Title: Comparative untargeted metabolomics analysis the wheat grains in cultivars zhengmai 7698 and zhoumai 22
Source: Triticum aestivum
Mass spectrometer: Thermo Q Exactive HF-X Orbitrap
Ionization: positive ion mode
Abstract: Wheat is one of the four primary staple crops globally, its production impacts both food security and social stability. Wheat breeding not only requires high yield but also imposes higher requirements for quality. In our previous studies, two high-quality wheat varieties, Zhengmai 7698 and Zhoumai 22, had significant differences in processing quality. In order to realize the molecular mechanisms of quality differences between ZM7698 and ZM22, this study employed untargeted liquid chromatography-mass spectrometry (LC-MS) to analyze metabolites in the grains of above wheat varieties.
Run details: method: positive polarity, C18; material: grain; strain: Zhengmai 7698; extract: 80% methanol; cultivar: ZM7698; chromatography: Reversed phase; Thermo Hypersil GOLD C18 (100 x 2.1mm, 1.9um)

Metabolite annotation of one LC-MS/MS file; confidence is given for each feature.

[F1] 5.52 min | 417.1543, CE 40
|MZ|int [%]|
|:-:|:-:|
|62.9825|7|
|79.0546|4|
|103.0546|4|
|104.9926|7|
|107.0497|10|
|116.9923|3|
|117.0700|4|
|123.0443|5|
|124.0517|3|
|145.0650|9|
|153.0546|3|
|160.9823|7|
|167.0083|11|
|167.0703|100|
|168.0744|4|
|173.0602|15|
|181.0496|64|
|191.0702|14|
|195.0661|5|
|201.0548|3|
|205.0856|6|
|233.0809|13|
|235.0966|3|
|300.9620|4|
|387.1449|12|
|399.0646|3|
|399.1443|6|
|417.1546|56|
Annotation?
Composition C22H25O8+; not identified further. Class: Furanoid lignans.
Fragment ions: 107.0497 C7H7O+; 117.0700 C9H9+; 123.0443 C7H7O2+; 145.0650 C10H9O+; 167.0703 C9H11O3+; 173.0602 C11H9O2+; 181.0496 C9H9O4+; 191.0702 C11H11O3+; 195.0661 C10H11O4+; 205.0856 C12H13O3+; 233.0809 C13H13O4+; 387.1449 C21H23O7+; 399.1443 C22H23O7+; 417.1546 C22H25O8+ precursor

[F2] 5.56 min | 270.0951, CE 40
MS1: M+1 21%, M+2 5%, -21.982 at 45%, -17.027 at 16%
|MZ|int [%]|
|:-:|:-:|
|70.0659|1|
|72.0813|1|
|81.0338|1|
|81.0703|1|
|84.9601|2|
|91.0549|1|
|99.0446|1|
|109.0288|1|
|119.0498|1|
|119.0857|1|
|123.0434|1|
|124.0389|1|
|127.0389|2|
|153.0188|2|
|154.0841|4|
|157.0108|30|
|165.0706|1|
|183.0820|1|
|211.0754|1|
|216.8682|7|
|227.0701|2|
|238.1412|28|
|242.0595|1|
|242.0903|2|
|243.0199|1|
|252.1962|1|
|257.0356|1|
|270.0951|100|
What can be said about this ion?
No annotation.

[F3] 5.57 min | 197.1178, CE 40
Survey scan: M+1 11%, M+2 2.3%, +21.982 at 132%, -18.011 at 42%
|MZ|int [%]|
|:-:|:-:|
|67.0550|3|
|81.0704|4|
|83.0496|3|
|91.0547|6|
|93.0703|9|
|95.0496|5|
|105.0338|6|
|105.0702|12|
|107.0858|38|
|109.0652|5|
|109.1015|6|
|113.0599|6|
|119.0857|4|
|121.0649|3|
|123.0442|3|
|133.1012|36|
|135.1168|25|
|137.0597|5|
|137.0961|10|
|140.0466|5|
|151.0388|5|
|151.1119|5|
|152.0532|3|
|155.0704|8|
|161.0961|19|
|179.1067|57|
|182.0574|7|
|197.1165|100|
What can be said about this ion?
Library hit: Loliolide; C11H16O3; [M+H]+; CC1(C)CC(O)CC2(C)OC(=O)C=C12. Belongs to Organoheterocyclic compounds / Benzofurans.
Fragment ions: 81.0704 C6H9+; 83.0496 C5H7O+; 91.0547 C7H7+; 93.0703 C7H9+; 95.0496 C6H7O+; 105.0702 C8H9+; 107.0858 C8H11+; 109.0652 C7H9O+; 109.1015 C8H13+; 113.0599 C6H9O2+; 119.0857 C9H11+; 121.0649 C8H9O+; 123.0442 C7H7O2+; 133.1012 C10H13+; 135.1168 C10H15+; 137.0597 C8H9O2+; 137.0961 C9H13O+; 151.1119 C10H15O+; 161.0961 C11H13O+; 179.1067 C11H15O2+; 197.1165 C11H17O3+ precursor

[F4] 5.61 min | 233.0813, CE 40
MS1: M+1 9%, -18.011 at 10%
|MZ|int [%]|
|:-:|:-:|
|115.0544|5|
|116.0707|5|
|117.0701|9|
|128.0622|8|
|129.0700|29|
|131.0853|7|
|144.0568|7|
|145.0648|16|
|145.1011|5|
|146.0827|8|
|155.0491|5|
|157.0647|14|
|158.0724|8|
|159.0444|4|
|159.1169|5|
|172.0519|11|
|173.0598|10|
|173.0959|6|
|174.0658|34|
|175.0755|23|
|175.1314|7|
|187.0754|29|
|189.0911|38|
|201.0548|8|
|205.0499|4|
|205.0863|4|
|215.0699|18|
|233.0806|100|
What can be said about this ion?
Composition C13H13O4+; not identified further.
Fragment ions: 115.0544 C9H7+; 117.0701 C9H9+; 128.0622 C10H8+•; 129.0700 C10H9+; 131.0853 C10H11+; 144.0568 C10H8O+•; 145.0648 C10H9O+; 145.1011 C11H13+; 155.0491 C11H7O+; 157.0647 C11H9O+; 158.0724 C11H10O+•; 159.0444 C10H7O2+; 172.0519 C11H8O2+•; 173.0598 C11H9O2+; 175.0755 C11H11O2+; 187.0754 C12H11O2+; 189.0911 C12H13O2+; 201.0548 C12H9O3+; 205.0499 C11H9O4+; 205.0863 C12H13O3+; 215.0699 C13H11O3+; 233.0806 C13H13O4+ precursor

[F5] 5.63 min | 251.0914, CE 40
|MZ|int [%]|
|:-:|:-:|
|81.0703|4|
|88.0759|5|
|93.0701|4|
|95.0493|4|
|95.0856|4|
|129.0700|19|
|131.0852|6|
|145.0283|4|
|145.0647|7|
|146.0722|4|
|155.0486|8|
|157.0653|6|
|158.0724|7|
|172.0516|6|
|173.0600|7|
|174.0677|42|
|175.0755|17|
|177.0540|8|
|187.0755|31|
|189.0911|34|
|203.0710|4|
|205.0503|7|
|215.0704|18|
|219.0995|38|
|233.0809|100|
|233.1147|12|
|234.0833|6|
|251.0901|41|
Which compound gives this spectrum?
C13H15O5+; most likely C13H14O5 as [M+H]+. No structure assigned.
Chance of each structure for C13H14O5 [M+H]+: Citrinin, CC1=C2C(=COC(C)C2C)C(=O)C(C(=O)O)=C1O, p=0.35; not listed, p=0.65
Fragment ions: 93.0701 C7H9+; 95.0856 C7H11+; 129.0700 C10H9+; 131.0852 C10H11+; 145.0647 C10H9O+; 155.0486 C11H7O+; 157.0653 C11H9O+; 173.0600 C11H9O2+; 174.0677 C11H10O2+•; 175.0755 C11H11O2+; 187.0755 C12H11O2+; 189.0911 C12H13O2+; 205.0503 C11H9O4+; 215.0704 C13H11O3+; 233.0809 C13H13O4+; 251.0901 C13H15O5+ precursor

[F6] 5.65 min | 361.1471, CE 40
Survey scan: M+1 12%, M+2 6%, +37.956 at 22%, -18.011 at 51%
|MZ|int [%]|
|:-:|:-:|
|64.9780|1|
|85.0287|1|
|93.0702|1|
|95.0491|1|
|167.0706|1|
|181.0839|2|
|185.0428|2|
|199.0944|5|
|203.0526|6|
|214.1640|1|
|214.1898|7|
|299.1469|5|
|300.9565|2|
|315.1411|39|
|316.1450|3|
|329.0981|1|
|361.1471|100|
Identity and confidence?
C14H26NaO9+; most likely C14H26O9 as [M+Na]+. No structure assigned.
Fragment ions: 181.0839 C8H14NaO3+; 185.0428 C6H10NaO5+; 199.0944 C8H16NaO4+; 203.0526 C6H12NaO6+; 299.1469 C13H24NaO6+; 315.1411 C13H24NaO7+; 361.1471 C14H26NaO9+ precursor

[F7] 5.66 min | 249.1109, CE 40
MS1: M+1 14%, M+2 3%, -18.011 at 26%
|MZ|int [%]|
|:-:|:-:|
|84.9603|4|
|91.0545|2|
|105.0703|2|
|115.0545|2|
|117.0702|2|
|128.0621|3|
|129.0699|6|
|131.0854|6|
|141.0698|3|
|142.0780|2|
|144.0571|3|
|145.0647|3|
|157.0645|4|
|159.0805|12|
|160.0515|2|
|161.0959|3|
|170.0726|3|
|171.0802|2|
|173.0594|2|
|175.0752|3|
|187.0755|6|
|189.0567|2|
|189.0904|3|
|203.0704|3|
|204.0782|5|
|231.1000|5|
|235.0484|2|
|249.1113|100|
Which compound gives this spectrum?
Composition C14H17O4+; not identified further.
Fragment ions: 91.0545 C7H7+; 105.0703 C8H9+; 115.0545 C9H7+; 117.0702 C9H9+; 128.0621 C10H8+•; 129.0699 C10H9+; 131.0854 C10H11+; 141.0698 C11H9+; 142.0780 C11H10+•; 144.0571 C10H8O+•; 145.0647 C10H9O+; 157.0645 C11H9O+; 159.0805 C11H11O+; 160.0515 C10H8O2+•; 161.0959 C11H13O+; 170.0726 C12H10O+•; 171.0802 C12H11O+; 173.0594 C11H9O2+; 175.0752 C11H11O2+; 187.0755 C12H11O2+; 203.0704 C12H11O3+; 204.0782 C12H12O3+•; 249.1113 C14H17O4+ precursor

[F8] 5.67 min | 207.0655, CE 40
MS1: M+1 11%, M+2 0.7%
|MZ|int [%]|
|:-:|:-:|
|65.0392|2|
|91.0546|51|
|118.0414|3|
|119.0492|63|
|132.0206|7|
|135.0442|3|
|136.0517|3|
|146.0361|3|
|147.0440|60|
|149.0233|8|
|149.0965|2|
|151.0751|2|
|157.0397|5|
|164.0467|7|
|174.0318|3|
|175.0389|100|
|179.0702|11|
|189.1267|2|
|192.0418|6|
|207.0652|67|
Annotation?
Composition C11H11O4+; not identified further. Class: Cinnamic acids and derivatives.
Fragment ions: 91.0546 C7H7+; 119.0492 C8H7O+; 147.0440 C9H7O2+; 149.0233 C8H5O3+; 175.0389 C10H7O3+; 179.0702 C10H11O3+; 207.0652 C11H11O4+ precursor

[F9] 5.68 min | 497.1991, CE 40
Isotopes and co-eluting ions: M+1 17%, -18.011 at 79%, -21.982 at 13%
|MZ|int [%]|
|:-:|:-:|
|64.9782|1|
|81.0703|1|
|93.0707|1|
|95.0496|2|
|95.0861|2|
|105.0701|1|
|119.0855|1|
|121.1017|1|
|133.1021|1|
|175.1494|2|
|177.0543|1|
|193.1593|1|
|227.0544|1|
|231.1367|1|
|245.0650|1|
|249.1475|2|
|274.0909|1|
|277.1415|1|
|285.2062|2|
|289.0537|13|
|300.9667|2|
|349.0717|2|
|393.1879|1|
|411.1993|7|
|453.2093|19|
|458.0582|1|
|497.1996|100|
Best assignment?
C22H34NaO11+; most likely C22H34O11 as [M+Na]+. No structure assigned.
Fragment ions: 81.0703 C6H9+; 93.0707 C7H9+; 95.0496 C6H7O+; 95.0861 C7H11+; 105.0701 C8H9+; 119.0855 C9H11+; 121.1017 C9H13+; 133.1021 C10H13+; 175.1494 C13H19+; 177.0543 C10H9O3+; 193.1593 C13H21O+; 231.1367 C13H20NaO2+; 249.1475 C13H22NaO3+; 285.2062 C16H29O4+; 289.0537 C9H14NaO9+; 393.1879 C19H30NaO7+; 411.1993 C19H32NaO8+; 453.2093 C21H34NaO9+; 497.1996 C22H34NaO11+ precursor

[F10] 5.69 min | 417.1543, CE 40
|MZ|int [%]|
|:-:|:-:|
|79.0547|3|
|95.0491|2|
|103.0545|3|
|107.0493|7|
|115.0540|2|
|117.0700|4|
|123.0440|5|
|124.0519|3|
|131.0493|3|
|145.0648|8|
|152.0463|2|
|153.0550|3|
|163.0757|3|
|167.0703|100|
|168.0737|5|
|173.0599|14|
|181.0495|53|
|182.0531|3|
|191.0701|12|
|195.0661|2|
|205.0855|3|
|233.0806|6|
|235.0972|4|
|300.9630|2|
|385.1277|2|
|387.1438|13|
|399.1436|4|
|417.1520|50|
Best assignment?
Composition C22H25O8+; not identified further.
Chance of each structure for C22H26O9 [M+H-H2O]+: Ciwujiatone, COc1cc(C(=O)C2COC(c3cc(OC)c(O)c(OC)c3)C2CO)cc(OC)c1O, p=0.34; not listed, p=0.66
Fragment ions: 107.0493 C7H7O+; 117.0700 C9H9+; 123.0440 C7H7O2+; 145.0648 C10H9O+; 167.0703 C9H11O3+; 173.0599 C11H9O2+; 181.0495 C9H9O4+; 191.0701 C11H11O3+; 233.0806 C13H13O4+; 387.1438 C21H23O7+; 399.1436 C22H23O7+; 417.1520 C22H25O8+ precursor

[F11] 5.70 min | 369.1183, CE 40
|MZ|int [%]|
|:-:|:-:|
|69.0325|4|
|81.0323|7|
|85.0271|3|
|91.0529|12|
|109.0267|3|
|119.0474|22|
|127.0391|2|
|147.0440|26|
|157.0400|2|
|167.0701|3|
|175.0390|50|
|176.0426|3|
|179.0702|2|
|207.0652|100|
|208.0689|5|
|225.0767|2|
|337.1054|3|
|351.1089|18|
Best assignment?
Composition C17H21O9+; not identified further.
Fragment ions: 147.0440 C9H7O2+; 175.0390 C10H7O3+; 207.0652 C11H11O4+; 351.1089 C17H19O8+

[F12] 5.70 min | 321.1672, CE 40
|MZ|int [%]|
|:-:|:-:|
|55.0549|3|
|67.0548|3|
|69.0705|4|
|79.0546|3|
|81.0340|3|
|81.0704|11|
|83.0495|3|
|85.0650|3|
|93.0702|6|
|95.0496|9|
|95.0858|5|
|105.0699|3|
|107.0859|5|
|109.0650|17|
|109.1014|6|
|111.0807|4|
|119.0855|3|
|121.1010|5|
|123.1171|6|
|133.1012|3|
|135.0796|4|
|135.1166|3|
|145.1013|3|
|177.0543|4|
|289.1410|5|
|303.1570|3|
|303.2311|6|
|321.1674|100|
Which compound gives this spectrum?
C16H26NaO5+; most likely C16H26O5 as [M+Na]+. No structure assigned.
Fragment ions: 55.0549 C4H7+; 67.0548 C5H7+; 69.0705 C5H9+; 79.0546 C6H7+; 81.0340 C5H5O+; 81.0704 C6H9+; 83.0495 C5H7O+; 85.0650 C5H9O+; 93.0702 C7H9+; 95.0496 C6H7O+; 95.0858 C7H11+; 105.0699 C8H9+; 107.0859 C8H11+; 109.0650 C7H9O+; 109.1014 C8H13+; 111.0807 C7H11O+; 119.0855 C9H11+; 121.1010 C9H13+; 123.1171 C9H15+; 133.1012 C10H13+; 135.1166 C10H15+; 145.1013 C11H13+; 289.1410 C15H22NaO4+; 303.1570 C16H24NaO4+; 321.1674 C16H26NaO5+ precursor

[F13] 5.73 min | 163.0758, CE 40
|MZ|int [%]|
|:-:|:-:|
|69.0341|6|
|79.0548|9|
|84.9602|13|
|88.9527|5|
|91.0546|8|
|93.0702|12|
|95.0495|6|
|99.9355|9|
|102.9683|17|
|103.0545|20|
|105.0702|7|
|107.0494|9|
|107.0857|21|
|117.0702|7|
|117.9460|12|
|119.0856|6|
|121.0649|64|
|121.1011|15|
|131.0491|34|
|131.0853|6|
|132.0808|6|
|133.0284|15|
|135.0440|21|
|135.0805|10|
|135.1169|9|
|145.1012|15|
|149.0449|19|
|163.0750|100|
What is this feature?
Composition C10H11O2+; not identified further.
Fragment ions: 69.0341 C4H5O+; 79.0548 C6H7+; 91.0546 C7H7+; 93.0702 C7H9+; 95.0495 C6H7O+; 103.0545 C8H7+; 105.0702 C8H9+; 107.0494 C7H7O+; 107.0857 C8H11+; 117.0702 C9H9+; 119.0856 C9H11+; 121.0649 C8H9O+; 131.0491 C9H7O+; 133.0284 C8H5O2+; 135.0440 C8H7O2+; 135.0805 C9H11O+; 163.0750 C10H11O2+ precursor

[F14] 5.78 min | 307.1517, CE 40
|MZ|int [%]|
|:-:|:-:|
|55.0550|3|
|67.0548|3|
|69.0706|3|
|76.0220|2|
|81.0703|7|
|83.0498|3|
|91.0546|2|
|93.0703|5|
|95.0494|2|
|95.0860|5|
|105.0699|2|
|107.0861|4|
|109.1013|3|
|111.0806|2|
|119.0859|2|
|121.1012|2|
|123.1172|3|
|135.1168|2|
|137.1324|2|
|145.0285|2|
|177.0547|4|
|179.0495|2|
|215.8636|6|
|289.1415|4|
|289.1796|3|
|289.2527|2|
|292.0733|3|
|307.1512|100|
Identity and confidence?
C15H24NaO5+; most likely C15H24O5 as [M+Na]+. No structure assigned.
Fragment ions: 55.0550 C4H7+; 67.0548 C5H7+; 69.0706 C5H9+; 81.0703 C6H9+; 83.0498 C5H7O+; 91.0546 C7H7+; 93.0703 C7H9+; 95.0494 C6H7O+; 95.0860 C7H11+; 105.0699 C8H9+; 107.0861 C8H11+; 109.1013 C8H13+; 111.0806 C7H11O+; 119.0859 C9H11+; 121.1012 C9H13+; 123.1172 C9H15+; 135.1168 C10H15+; 137.1324 C10H17+; 145.0285 C9H5O2+; 289.1415 C15H22NaO4+; 307.1512 C15H24NaO5+ precursor

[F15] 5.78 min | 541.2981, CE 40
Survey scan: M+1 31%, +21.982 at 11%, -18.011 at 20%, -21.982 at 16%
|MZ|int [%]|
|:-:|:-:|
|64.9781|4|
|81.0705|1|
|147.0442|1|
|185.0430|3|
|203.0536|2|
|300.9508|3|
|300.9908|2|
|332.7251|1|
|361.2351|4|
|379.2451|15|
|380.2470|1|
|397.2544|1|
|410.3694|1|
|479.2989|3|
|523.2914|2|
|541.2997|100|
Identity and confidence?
C26H46NaO10+; most likely C26H46O10 as [M+Na]+. No structure assigned.
Fragment ions: 81.0705 C6H9+; 147.0442 C9H7O2+; 185.0430 C6H10NaO5+; 203.0536 C6H12NaO6+; 361.2351 C20H34NaO4+; 379.2451 C20H36NaO5+; 479.2989 C25H44NaO7+; 523.2914 C26H44NaO9+; 541.2997 C26H46NaO10+ precursor

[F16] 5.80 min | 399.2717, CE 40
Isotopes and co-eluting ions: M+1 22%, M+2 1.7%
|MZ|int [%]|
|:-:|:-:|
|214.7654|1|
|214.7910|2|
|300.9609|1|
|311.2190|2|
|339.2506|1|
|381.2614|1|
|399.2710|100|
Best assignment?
C20H40NaO6+; most likely C20H40O6 as [M+Na]+. No structure assigned.
Fragment ions: 311.2190 C16H32NaO4+; 339.2506 C18H36NaO4+; 381.2614 C20H38NaO5+; 399.2710 C20H40NaO6+ precursor

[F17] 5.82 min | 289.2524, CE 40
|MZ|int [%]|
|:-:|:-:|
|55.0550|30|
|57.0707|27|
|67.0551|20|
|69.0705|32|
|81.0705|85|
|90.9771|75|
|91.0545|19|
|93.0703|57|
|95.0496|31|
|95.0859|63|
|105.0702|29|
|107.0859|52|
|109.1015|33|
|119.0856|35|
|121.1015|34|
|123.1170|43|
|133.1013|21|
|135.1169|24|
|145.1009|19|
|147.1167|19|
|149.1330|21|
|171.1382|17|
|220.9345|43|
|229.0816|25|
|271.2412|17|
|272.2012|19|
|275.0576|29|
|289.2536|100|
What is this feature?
Composition C20H33O+; not identified further.
Fragment ions: 55.0550 C4H7+; 57.0707 C4H9+; 67.0551 C5H7+; 69.0705 C5H9+; 81.0705 C6H9+; 91.0545 C7H7+; 93.0703 C7H9+; 95.0496 C6H7O+; 95.0859 C7H11+; 105.0702 C8H9+; 107.0859 C8H11+; 109.1015 C8H13+; 119.0856 C9H11+; 121.1015 C9H13+; 123.1170 C9H15+; 133.1013 C10H13+; 135.1169 C10H15+; 145.1009 C11H13+; 147.1167 C11H15+; 149.1330 C11H17+; 289.2536 C20H33O+ precursor

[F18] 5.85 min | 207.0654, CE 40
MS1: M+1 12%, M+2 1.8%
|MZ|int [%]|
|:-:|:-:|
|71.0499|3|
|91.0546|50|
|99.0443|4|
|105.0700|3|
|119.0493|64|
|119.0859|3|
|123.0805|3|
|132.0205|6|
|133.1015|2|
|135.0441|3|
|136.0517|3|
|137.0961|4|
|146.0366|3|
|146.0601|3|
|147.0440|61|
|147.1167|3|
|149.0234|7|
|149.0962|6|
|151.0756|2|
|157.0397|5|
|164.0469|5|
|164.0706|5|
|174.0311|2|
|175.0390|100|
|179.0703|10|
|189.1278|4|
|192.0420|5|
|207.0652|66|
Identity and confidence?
Composition C11H11O4+; not identified further. Class: Cinnamic acids and derivatives.
Fragment ions: 91.0546 C7H7+; 99.0443 C5H7O2+; 119.0493 C8H7O+; 147.0440 C9H7O2+; 149.0234 C8H5O3+; 175.0390 C10H7O3+; 179.0703 C10H11O3+; 207.0652 C11H11O4+ precursor

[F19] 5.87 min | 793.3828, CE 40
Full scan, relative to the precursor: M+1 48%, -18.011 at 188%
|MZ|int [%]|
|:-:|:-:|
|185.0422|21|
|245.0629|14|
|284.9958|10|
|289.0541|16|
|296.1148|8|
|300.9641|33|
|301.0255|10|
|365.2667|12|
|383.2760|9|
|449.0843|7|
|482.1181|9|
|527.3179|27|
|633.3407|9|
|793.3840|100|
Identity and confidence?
No confident match or formula.

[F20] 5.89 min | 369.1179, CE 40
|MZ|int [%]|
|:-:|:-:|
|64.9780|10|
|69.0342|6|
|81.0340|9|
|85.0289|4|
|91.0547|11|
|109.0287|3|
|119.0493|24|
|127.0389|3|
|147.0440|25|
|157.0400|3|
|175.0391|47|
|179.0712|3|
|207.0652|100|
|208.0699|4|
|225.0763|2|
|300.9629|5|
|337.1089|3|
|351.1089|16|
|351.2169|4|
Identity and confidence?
Composition C17H21O9+; not identified further. Class: Cinnamic acids and derivatives.
Fragment ions: 69.0342 C4H5O+; 81.0340 C5H5O+; 91.0547 C7H7+; 119.0493 C8H7O+; 147.0440 C9H7O2+; 175.0391 C10H7O3+; 207.0652 C11H11O4+; 351.1089 C17H19O8+

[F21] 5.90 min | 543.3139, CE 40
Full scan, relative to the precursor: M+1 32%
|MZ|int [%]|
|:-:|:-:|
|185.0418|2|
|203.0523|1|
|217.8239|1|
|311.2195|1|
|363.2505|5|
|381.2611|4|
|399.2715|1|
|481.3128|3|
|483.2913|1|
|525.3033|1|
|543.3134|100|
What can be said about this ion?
C26H48NaO10+; most likely C26H48O10 as [M+Na]+. No structure assigned.
Fragment ions: 185.0418 C6H10NaO5+; 203.0523 C6H12NaO6+; 311.2195 C16H32NaO4+; 363.2505 C20H36NaO4+; 381.2611 C20H38NaO5+; 399.2715 C20H40NaO6+; 481.3128 C25H46NaO7+; 525.3033 C26H46NaO9+; 543.3134 C26H48NaO10+ precursor

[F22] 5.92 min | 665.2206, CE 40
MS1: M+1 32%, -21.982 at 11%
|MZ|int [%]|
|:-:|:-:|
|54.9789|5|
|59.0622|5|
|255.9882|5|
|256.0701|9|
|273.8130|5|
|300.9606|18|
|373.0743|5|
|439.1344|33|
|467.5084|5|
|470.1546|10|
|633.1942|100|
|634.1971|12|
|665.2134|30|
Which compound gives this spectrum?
C33H38NaO13+; most likely C33H38O13 as [M+Na]+. No structure assigned.
Fragment ions: 54.9789 NaO2+; 373.0743 C13H18NaO11+; 633.1942 C32H34NaO12+
